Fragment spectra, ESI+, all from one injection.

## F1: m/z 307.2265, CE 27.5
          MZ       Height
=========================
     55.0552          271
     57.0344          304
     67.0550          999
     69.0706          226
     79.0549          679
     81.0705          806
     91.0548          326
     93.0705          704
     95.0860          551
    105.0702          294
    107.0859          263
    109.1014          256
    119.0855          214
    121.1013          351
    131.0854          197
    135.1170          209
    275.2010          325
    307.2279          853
Ion formula C19H31O3+; adduct and structure open.
Peak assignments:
55.0552 C4H7+
57.0344 C3H5O+
67.0550 C5H7+
69.0706 C5H9+
79.0549 C6H7+
81.0705 C6H9+
91.0548 C7H7+
93.0705 C7H9+
95.0860 C7H11+
105.0702 C8H9+
107.0859 C8H11+
109.1014 C8H13+
119.0855 C9H11+
121.1013 C9H13+
131.0854 C10H11+
135.1170 C10H15+
275.2010 C18H27O2+ (CH4O lost)
307.2279 C19H31O3+ (precursor)

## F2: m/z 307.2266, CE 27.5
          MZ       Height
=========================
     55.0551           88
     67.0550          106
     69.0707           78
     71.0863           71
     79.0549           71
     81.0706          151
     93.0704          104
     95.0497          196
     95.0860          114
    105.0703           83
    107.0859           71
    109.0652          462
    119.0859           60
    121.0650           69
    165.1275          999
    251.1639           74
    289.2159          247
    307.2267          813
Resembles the [M+H]+ spectrum of FA 18:4 (m/z 277.2162); the precursor differs by +CH2O. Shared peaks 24, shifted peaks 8. Likely C19H30O3, observed as [M+H]+. The link is tentative.
Peak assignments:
55.0551 C4H7+
67.0550 C5H7+
69.0707 C5H9+
71.0863 C5H11+
79.0549 C6H7+
81.0706 C6H9+
93.0704 C7H9+
95.0497 C6H7O+
95.0860 C7H11+
105.0703 C8H9+
107.0859 C8H11+
109.0652 C7H9O+
119.0859 C9H11+
121.0650 C8H9O+
165.1275 C11H17O+
251.1639 C15H23O3+ (C4H8 lost)
307.2267 C19H31O3+ (precursor)

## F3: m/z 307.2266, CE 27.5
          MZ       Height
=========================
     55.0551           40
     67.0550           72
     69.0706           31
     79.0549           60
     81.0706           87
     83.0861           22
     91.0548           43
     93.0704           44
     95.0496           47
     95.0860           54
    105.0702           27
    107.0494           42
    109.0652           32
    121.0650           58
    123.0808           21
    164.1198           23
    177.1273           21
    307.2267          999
Ion formula C19H31O3+; adduct and structure open.
Peak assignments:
55.0551 C4H7+
67.0550 C5H7+
69.0706 C5H9+
79.0549 C6H7+
81.0706 C6H9+
83.0861 C6H11+
91.0548 C7H7+
93.0704 C7H9+
95.0496 C6H7O+
95.0860 C7H11+
105.0702 C8H9+
107.0494 C7H7O+
109.0652 C7H9O+
121.0650 C8H9O+
123.0808 C8H11O+
164.1198 C11H16O+•
177.1273 C12H17O+
307.2267 C19H31O3+ (precursor)

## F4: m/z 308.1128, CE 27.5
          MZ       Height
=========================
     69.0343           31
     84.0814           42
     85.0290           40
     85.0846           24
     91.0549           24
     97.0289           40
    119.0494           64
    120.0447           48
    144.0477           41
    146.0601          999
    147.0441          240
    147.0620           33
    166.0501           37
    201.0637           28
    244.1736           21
Ion formula C15H18NO6+; adduct and structure open.
Peak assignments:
84.0814 C5H10N+
85.0290 C4H5O2+
97.0289 C5H5O2+
119.0494 C8H7O+
120.0447 C7H6NO+
146.0601 C9H8NO+
147.0441 C9H7O2+

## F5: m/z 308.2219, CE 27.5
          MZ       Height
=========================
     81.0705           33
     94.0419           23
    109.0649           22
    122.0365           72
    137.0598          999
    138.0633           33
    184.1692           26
C18H29NO3, seen as [M+H]+. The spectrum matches Dihydrocapsaicin, COc1cc(CNC(=O)CCCCCCC(C)C)ccc1O (MSI level 2). The isomer n-vanillyldecanamide (CCCCCCCCCC(=O)NCc1ccc(O)c(OC)c1) fits about as well. Compound class: Benzenoids > Phenols.
Peak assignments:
81.0705 C6H9+
109.0649 C7H9O+
137.0598 C8H9O2+
184.1692 C11H22NO+

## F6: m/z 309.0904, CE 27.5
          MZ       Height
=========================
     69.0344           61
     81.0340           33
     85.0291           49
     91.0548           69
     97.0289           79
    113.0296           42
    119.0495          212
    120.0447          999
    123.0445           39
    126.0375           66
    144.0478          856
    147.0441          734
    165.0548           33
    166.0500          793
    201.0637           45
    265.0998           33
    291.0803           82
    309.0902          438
Tentative composition C14H17N2O4S+.
Peak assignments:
69.0344 C4H5O+
85.0291 C4H5O2+
91.0548 C7H7+
97.0289 C5H5O2+
119.0495 C8H7O+
120.0447 C7H6NO+
126.0375 C6H8NS+
144.0478 C6H10NOS+
147.0441 C9H7O2+
166.0500 C8H8NO3+
291.0803 C14H15N2O3S+ (H2O lost)
309.0902 C14H17N2O4S+ (precursor)

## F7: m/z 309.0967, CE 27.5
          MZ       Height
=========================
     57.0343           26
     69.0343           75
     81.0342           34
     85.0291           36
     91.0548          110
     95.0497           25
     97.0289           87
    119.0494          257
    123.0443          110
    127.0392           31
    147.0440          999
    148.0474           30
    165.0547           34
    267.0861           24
Ion formula C15H17O7+; adduct and structure open. Likely class: Cinnamic acids and derivatives.
Peak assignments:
69.0343 C4H5O+
91.0548 C7H7+
97.0289 C5H5O2+
119.0494 C8H7O+
123.0443 C7H7O2+
147.0440 C9H7O2+

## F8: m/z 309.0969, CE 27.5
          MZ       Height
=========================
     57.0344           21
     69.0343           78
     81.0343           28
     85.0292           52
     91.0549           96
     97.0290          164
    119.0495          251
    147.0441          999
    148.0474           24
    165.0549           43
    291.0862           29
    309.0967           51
Ion formula C15H17O7+; adduct and structure open. Likely class: Cinnamic acids and derivatives.
Peak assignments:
69.0343 C4H5O+
85.0292 C4H5O2+
91.0549 C7H7+
97.0290 C5H5O2+
119.0495 C8H7O+
147.0441 C9H7O2+
165.0549 C9H9O3+
309.0967 C15H17O7+ (precursor)

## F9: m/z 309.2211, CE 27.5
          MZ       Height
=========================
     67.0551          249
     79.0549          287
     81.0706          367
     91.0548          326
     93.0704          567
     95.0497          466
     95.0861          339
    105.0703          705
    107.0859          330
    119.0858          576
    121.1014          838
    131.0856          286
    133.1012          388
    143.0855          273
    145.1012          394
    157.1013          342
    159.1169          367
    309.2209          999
Ion formula C22H29O+; adduct and structure open.
Peak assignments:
67.0551 C5H7+
79.0549 C6H7+
81.0706 C6H9+
91.0548 C7H7+
93.0704 C7H9+
95.0497 C6H7O+
95.0861 C7H11+
105.0703 C8H9+
107.0859 C8H11+
119.0858 C9H11+
121.1014 C9H13+
131.0856 C10H11+
133.1012 C10H13+
143.0855 C11H11+
145.1012 C11H13+
157.1013 C12H13+
159.1169 C12H15+
309.2209 C22H29O+ (precursor)

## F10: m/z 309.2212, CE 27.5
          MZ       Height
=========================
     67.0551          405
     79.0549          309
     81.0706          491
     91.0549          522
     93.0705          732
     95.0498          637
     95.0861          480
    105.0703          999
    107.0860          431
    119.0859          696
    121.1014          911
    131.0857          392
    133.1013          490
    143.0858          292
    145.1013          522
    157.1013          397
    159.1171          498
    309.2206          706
Ion formula C22H29O+; adduct and structure open.
Ranked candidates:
CC(C=CC=C(C)C=CC1C(C)=CC(O)CC1(C)C)=CC=CC=O as [M+H-H2O]+ 0.19
CC(C=CC=C(C)C=CC=CC1=C(C)C=CCC1(C)C)=CC=O as [M+H]+ 0.11
2,6,11,15-tetramethyloctadeca-2,4,6,8,10,12,14,16-octaenal, CC=CC(C)=CC=CC(C)=CC=CC=C(C)C=CC=C(C)C=O as [M+H]+ 0.04
something else 0.66
Peak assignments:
67.0551 C5H7+
79.0549 C6H7+
81.0706 C6H9+
91.0549 C7H7+
93.0705 C7H9+
95.0498 C6H7O+
95.0861 C7H11+
105.0703 C8H9+
107.0860 C8H11+
119.0859 C9H11+
121.1014 C9H13+
131.0857 C10H11+
133.1013 C10H13+
143.0858 C11H11+
145.1013 C11H13+
157.1013 C12H13+
159.1171 C12H15+
309.2206 C22H29O+ (precursor)

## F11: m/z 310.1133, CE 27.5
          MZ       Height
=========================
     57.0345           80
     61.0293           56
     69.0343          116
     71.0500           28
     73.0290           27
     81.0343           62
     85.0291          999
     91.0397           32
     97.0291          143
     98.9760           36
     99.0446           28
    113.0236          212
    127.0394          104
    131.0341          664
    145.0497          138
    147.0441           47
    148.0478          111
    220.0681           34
Likely formula C11H16O9 ([M+NH4]+, ion C11H20NO9+).
Peak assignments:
57.0345 C3H5O+
61.0293 C2H5O2+
69.0343 C4H5O+
81.0343 C5H5O+
85.0291 C4H5O2+
97.0291 C5H5O2+
113.0236 C5H5O3+
127.0394 C6H7O3+
131.0341 C5H7O4+
145.0497 C6H9O4+
147.0441 C9H7O2+

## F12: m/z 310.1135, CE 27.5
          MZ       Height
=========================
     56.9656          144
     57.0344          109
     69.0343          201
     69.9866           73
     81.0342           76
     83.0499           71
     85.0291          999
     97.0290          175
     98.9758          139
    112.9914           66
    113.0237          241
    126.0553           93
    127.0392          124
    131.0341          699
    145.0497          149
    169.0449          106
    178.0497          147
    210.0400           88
Likely formula C11H16O9 ([M+NH4]+, ion C11H20NO9+).
Peak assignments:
57.0344 C3H5O+
69.0343 C4H5O+
81.0342 C5H5O+
83.0499 C5H7O+
85.0291 C4H5O2+
97.0290 C5H5O2+
113.0237 C5H5O3+
127.0392 C6H7O3+
131.0341 C5H7O4+
145.0497 C6H9O4+
178.0497 C9H8NO3+
210.0400 C9H8NO5+

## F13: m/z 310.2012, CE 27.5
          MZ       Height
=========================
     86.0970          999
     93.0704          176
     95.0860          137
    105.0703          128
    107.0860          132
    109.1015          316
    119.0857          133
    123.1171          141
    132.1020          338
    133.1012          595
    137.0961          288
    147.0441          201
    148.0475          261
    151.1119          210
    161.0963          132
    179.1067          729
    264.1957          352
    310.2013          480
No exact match. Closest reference: JA-L-Ile, CCC=CCC1C(=O)CCC1CC(=O)NC(C(=O)O)C(C)CC ([M+H]+ 324.2169), shifted by -14.0157 (-CH2). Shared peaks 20, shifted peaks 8. Likely C17H27NO4, observed as [M+H]+. Reads as one CH2 fewer (demethylated form or lower homolog). The scaffold is a hypothesis.
Peak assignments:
86.0970 C5H12N+
93.0704 C7H9+
95.0860 C7H11+
105.0703 C8H9+
107.0860 C8H11+
109.1015 C8H13+
119.0857 C9H11+
123.1171 C9H15+
132.1020 C6H14NO2+
133.1012 C10H13+
137.0961 C9H13O+
151.1119 C10H15O+
161.0963 C11H13O+
179.1067 C11H15O2+
264.1957 C16H26NO2+ (CH2O2 lost)
310.2013 C17H28NO4+ (precursor)

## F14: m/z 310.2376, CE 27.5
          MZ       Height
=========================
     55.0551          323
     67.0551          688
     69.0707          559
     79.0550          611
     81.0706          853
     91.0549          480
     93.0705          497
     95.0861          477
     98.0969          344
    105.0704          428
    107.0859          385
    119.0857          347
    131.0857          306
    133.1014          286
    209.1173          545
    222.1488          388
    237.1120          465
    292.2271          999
Ion formula C18H32NO3+; adduct and structure open.
Peak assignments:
55.0551 C4H7+
67.0551 C5H7+
69.0707 C5H9+
79.0550 C6H7+
81.0706 C6H9+
91.0549 C7H7+
93.0705 C7H9+
95.0861 C7H11+
98.0969 C6H12N+
105.0704 C8H9+
107.0859 C8H11+
119.0857 C9H11+
131.0857 C10H11+
133.1014 C10H13+
209.1173 C12H17O3+
222.1488 C13H20NO2+ (C5H12O lost)
292.2271 C18H30NO2+ (H2O lost)

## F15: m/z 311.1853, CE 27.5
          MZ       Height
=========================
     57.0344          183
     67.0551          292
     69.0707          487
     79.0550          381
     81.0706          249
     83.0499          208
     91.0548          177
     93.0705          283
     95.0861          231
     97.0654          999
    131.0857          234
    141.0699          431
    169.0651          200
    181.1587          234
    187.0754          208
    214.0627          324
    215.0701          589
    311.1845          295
Ion formula C17H27O5+; adduct and structure open.
Peak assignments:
57.0344 C3H5O+
67.0551 C5H7+
69.0707 C5H9+
79.0550 C6H7+
81.0706 C6H9+
83.0499 C5H7O+
91.0548 C7H7+
93.0705 C7H9+
95.0861 C7H11+
97.0654 C6H9O+
131.0857 C10H11+
141.0699 C11H9+
169.0651 C12H9O+
181.1587 C12H21O+
311.1845 C17H27O5+ (precursor)

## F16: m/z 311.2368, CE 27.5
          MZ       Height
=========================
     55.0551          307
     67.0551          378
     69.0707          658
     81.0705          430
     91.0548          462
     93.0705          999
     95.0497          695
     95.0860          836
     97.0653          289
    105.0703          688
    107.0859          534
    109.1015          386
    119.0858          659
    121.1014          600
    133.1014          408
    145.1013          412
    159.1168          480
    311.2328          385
Ion formula C22H31O+; adduct and structure open.
Ranked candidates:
Desogestrel, C#CC1(O)CCC2C3CCC4=CCCCC4C3C(=C)CC21CC as [M+H]+ 0.07
CC(C=CC=C(C)C1=CC2=C(C)CCCC2(C)CCC1)=CC=O as [M+H]+ 0.07
CC(C=CC=C(C)C1=CC2=C(CCC1)CCCC2(C)C)=CC=O as [M+H]+ 0.06
CC12Cc3cocc3CC1CCC1C2CCC2(C)C1CCC2(C)O as [M+H-H2O]+ 0.04
something else 0.76
Peak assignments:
55.0551 C4H7+
67.0551 C5H7+
69.0707 C5H9+
81.0705 C6H9+
91.0548 C7H7+
93.0705 C7H9+
95.0497 C6H7O+
95.0860 C7H11+
97.0653 C6H9O+
105.0703 C8H9+
107.0859 C8H11+
109.1015 C8H13+
119.0858 C9H11+
121.1014 C9H13+
133.1014 C10H13+
145.1013 C11H13+
159.1168 C12H15+

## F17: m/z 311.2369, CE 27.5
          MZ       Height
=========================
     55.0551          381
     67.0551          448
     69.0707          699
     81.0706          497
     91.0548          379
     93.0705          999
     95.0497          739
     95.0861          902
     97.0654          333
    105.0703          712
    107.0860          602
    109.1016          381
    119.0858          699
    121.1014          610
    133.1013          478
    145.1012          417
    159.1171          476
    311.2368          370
Ion formula C22H31O+; adduct and structure open.
Ranked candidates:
Desogestrel, C#CC1(O)CCC2C3CCC4=CCCCC4C3C(=C)CC21CC as [M+H]+ 0.07
CC(C=CC=C(C)C1=CC2=C(C)CCCC2(C)CCC1)=CC=O as [M+H]+ 0.07
CC(C=CC=C(C)C1=CC2=C(CCC1)CCCC2(C)C)=CC=O as [M+H]+ 0.06
CC12Cc3cocc3CC1CCC1C2CCC2(C)C1CCC2(C)O as [M+H-H2O]+ 0.04
something else 0.76
Peak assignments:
55.0551 C4H7+
67.0551 C5H7+
69.0707 C5H9+
81.0706 C6H9+
91.0548 C7H7+
93.0705 C7H9+
95.0497 C6H7O+
95.0861 C7H11+
97.0654 C6H9O+
105.0703 C8H9+
107.0860 C8H11+
109.1016 C8H13+
119.0858 C9H11+
121.1014 C9H13+
133.1013 C10H13+
145.1012 C11H13+
159.1171 C12H15+
311.2368 C22H31O+ (precursor)

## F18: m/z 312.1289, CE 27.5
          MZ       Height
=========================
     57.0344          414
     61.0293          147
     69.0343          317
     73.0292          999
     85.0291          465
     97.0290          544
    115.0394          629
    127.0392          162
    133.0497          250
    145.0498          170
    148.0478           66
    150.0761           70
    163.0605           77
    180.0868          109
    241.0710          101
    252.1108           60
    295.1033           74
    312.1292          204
Likely formula C11H18O9 ([M+NH4]+, ion C11H22NO9+).
Peak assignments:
57.0344 C3H5O+
61.0293 C2H5O2+
69.0343 C4H5O+
73.0292 C3H5O2+
85.0291 C4H5O2+
97.0290 C5H5O2+
115.0394 C5H7O3+
127.0392 C6H7O3+
133.0497 C5H9O4+
145.0498 C6H9O4+
150.0761 C5H12NO4+
163.0605 C6H11O5+
180.0868 C6H14NO5+
241.0710 C11H13O6+ (H9NO3 lost)
295.1033 C11H19O9+ (NH3 lost)
312.1292 C11H22NO9+ (precursor)

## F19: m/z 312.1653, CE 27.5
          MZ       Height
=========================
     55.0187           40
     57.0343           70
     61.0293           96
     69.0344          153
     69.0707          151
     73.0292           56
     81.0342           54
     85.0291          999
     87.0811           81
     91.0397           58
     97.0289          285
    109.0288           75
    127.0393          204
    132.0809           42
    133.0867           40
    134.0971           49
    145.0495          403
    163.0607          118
Likely formula C12H22O8 ([M+NH4]+, ion C12H26NO8+).
Peak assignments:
55.0187 C3H3O+
57.0343 C3H5O+
61.0293 C2H5O2+
69.0344 C4H5O+
69.0707 C5H9+
73.0292 C3H5O2+
81.0342 C5H5O+
85.0291 C4H5O2+
87.0811 C5H11O+
91.0397 C3H7O3+
97.0289 C5H5O2+
109.0288 C6H5O2+
127.0393 C6H7O3+
133.0867 C6H13O3+
145.0495 C6H9O4+
163.0607 C6H11O5+

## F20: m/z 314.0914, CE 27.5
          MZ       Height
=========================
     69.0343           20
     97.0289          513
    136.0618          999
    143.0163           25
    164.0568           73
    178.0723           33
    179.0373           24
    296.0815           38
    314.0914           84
Putatively 5'-Deoxy-5'-(methylsulfinyl)adenosine (C11H15N5O4S, [M+H]+): CS(=O)CC1OC(n2cnc3c(N)ncnc32)C(O)C1O. Belongs to Nucleosides, nucleotides, and analogues / 5'-deoxyribonucleosides.
Peak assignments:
69.0343 C4H5O+
97.0289 C5H5O2+
136.0618 C5H6N5+ protonated adenine
143.0163 C6H7O2S+
164.0568 C6H6N5O+
178.0723 C7H8N5O+
314.0914 C11H16N5O4S+ (precursor)

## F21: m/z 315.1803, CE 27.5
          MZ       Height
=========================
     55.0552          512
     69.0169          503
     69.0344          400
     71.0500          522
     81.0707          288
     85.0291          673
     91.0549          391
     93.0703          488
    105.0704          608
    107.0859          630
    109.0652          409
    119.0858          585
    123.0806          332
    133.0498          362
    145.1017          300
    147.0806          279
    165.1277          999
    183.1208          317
Ion formula C16H27O6+; adduct and structure open.
Peak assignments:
55.0552 C4H7+
69.0344 C4H5O+
71.0500 C4H7O+
81.0707 C6H9+
85.0291 C4H5O2+
91.0549 C7H7+
93.0703 C7H9+
105.0704 C8H9+
107.0859 C8H11+
109.0652 C7H9O+
119.0858 C9H11+
123.0806 C8H11O+
133.0498 C5H9O4+
145.1017 C11H13+
147.0806 C10H11O+
165.1277 C11H17O+

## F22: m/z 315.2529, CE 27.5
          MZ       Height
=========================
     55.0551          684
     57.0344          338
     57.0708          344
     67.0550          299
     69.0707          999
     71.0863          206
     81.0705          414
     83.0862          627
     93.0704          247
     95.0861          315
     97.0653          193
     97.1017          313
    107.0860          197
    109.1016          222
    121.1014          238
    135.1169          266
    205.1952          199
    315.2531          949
Likely formula C18H34O4 ([M+H]+, ion C18H35O4+). Likely class: Glycerolipids.
Peak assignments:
55.0551 C4H7+
57.0344 C3H5O+
57.0708 C4H9+
67.0550 C5H7+
69.0707 C5H9+
71.0863 C5H11+
81.0705 C6H9+
83.0862 C6H11+
93.0704 C7H9+
95.0861 C7H11+
97.0653 C6H9O+
97.1017 C7H13+
107.0860 C8H11+
109.1016 C8H13+
121.1014 C9H13+
135.1169 C10H15+
205.1952 C15H25+
315.2531 C18H35O4+ (precursor)

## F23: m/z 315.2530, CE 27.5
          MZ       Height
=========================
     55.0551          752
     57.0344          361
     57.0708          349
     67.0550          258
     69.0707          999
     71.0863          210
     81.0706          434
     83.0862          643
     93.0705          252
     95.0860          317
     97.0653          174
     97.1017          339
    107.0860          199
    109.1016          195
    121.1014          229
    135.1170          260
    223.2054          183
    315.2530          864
Likely formula C18H34O4 ([M+H]+, ion C18H35O4+). Likely class: Glycerolipids.
Peak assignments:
55.0551 C4H7+
57.0344 C3H5O+
57.0708 C4H9+
67.0550 C5H7+
69.0707 C5H9+
71.0863 C5H11+
81.0706 C6H9+
83.0862 C6H11+
93.0705 C7H9+
95.0860 C7H11+
97.0653 C6H9O+
97.1017 C7H13+
107.0860 C8H11+
109.1016 C8H13+
121.1014 C9H13+
135.1170 C10H15+
223.2054 C15H27O+ (C3H8O3 lost)
315.2530 C18H35O4+ (precursor)

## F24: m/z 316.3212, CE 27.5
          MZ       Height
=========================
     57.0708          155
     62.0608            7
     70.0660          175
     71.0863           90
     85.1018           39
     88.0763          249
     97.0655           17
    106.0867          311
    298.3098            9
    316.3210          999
Ion formula C19H42NO2+; adduct and structure open.
Peak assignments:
57.0708 C4H9+
71.0863 C5H11+
85.1018 C6H13+
97.0655 C6H9O+
316.3210 C19H42NO2+ (precursor)

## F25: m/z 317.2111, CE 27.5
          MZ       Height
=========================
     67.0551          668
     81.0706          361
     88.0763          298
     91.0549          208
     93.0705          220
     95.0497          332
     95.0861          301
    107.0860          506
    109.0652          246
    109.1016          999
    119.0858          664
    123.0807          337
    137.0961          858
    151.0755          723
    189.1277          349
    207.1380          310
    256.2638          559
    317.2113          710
Precursor ion composition C20H29O3+; no structure assigned.
Peak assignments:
67.0551 C5H7+
81.0706 C6H9+
91.0549 C7H7+
93.0705 C7H9+
95.0497 C6H7O+
95.0861 C7H11+
107.0860 C8H11+
109.0652 C7H9O+
109.1016 C8H13+
119.0858 C9H11+
123.0807 C8H11O+
137.0961 C9H13O+
151.0755 C9H11O2+
189.1277 C13H17O+
207.1380 C13H19O2+
317.2113 C20H29O3+ (precursor)

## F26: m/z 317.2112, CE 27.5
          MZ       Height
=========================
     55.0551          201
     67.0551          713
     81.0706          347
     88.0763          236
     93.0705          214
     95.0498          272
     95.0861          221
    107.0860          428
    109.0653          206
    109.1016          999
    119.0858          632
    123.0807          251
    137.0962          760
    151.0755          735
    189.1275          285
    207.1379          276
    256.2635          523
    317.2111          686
Formula only (level 4): ion C20H29O3+; adduct uncertain.
Peak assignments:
55.0551 C4H7+
67.0551 C5H7+
81.0706 C6H9+
93.0705 C7H9+
95.0498 C6H7O+
95.0861 C7H11+
107.0860 C8H11+
109.0653 C7H9O+
109.1016 C8H13+
119.0858 C9H11+
123.0807 C8H11O+
137.0962 C9H13O+
151.0755 C9H11O2+
189.1275 C13H17O+
207.1379 C13H19O2+
317.2111 C20H29O3+ (precursor)

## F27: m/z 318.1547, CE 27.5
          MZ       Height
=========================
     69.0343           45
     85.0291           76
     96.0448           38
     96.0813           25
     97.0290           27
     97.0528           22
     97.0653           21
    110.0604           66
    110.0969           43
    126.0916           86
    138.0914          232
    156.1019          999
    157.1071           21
Likely formula C14H23NO7 ([M+H]+, ion C14H24NO7+).
Peak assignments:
69.0343 C4H5O+
85.0291 C4H5O2+
110.0604 C6H8NO+
110.0969 C7H12N+
126.0916 C7H12NO+
138.0914 C8H12NO+
156.1019 C8H14NO2+

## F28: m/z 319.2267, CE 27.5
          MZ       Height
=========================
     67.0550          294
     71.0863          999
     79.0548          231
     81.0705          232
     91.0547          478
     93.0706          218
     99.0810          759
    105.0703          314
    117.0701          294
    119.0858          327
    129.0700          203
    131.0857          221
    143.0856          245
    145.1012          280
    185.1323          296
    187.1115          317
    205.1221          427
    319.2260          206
Ion formula C20H31O3+; adduct and structure open.
Peak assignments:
67.0550 C5H7+
71.0863 C5H11+
79.0548 C6H7+
81.0705 C6H9+
91.0547 C7H7+
93.0706 C7H9+
99.0810 C6H11O+
105.0703 C8H9+
117.0701 C9H9+
119.0858 C9H11+
129.0700 C10H9+
131.0857 C10H11+
143.0856 C11H11+
145.1012 C11H13+
185.1323 C14H17+
187.1115 C13H15O+
205.1221 C13H17O2+
319.2260 C20H31O3+ (precursor)

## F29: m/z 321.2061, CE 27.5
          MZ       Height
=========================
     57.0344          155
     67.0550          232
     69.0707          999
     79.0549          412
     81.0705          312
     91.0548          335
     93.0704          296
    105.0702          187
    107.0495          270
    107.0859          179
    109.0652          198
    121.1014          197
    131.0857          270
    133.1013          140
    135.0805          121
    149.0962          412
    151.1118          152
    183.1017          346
Ion formula C19H29O4+; adduct and structure open.
Peak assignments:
57.0344 C3H5O+
67.0550 C5H7+
69.0707 C5H9+
79.0549 C6H7+
81.0705 C6H9+
91.0548 C7H7+
93.0704 C7H9+
105.0702 C8H9+
107.0495 C7H7O+
107.0859 C8H11+
109.0652 C7H9O+
121.1014 C9H13+
131.0857 C10H11+
133.1013 C10H13+
135.0805 C9H11O+
149.0962 C10H13O+
151.1118 C10H15O+
183.1017 C10H15O3+

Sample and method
Organism listed for the study: Lygodium japonicum
Instrument: Q Exactive
Project: Reference metabolome of Lygodium japonicum, several tissues, redundant spectra removed
